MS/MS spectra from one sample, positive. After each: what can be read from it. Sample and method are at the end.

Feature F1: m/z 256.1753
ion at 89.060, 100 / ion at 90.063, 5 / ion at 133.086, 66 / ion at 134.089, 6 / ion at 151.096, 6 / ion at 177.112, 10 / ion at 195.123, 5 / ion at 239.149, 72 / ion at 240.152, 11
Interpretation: C10H22O6, seen as [M+NH4]+; assigned to pentaethylene glycol, OCCOCCOCCOCCOCCO. RT = 1.0 min.
Annotated peaks: 89.060 C4H9O2+; 133.086 C6H13O3+; 151.096 C6H15O4+; 177.112 C8H17O4+ (loss of C2H9NO2); 195.123 C8H19O5+ (loss of C2H7NO); 239.149 C10H23O6+ (loss of NH3)
Possible structures for C10H22O6 [M+NH4]+ (probability): pentaethylene glycol, OCCOCCOCCOCCOCCO 91%; something else 9%

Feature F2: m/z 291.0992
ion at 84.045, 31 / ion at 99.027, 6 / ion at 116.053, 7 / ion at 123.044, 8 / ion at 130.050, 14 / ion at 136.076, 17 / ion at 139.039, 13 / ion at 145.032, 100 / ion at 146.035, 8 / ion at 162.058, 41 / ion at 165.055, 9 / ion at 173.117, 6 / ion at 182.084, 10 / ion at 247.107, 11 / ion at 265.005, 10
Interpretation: C11H18N2O5S, [M+H]+: Glutamyl-S-allylcysteine or an isomer (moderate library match). C(C=C)SCC(NC(=O)CCC(N)C(=O)O)C(=O)O. RT = 1.1 min.
Annotated peaks: 84.045 C4H6NO+; 99.027 C5H7S+; 116.053 C5H10NS+; 130.050 C5H8NO3+; 145.032 C6H9O2S+; 162.058 C6H12NO2S+

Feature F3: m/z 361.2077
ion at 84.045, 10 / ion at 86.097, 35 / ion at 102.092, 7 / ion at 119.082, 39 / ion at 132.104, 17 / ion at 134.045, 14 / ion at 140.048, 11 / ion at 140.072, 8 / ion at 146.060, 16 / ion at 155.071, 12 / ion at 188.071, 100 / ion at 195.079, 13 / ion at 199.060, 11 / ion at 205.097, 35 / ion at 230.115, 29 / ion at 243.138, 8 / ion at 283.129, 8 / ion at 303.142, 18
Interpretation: Ion C15H29N4O6+, likely [M+H]+ of C15H28N4O6; structure open. RT = 1.1 min.
Annotated peaks: 84.045 C4H6NO+; 86.097 C5H12N+; 102.092 C5H12NO+; 119.082 C4H11N2O2+; 134.045 C4H8NO4+; 146.060 C9H8NO+; 155.071 C8H11O3+; 188.071 C11H10NO2+; 195.079 C12H9N3+•; 199.060 C9H11O5+; 283.129 C13H19N2O5+ (loss of C2H10N2O); 303.142 C12H21N3O6+•

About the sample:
Source: Homo sapiens
Mass spectrometer: Q Exactive
Preparation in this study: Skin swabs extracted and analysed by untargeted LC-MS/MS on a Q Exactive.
Material: skin swab
Project: MS Person Group 2
Keywords: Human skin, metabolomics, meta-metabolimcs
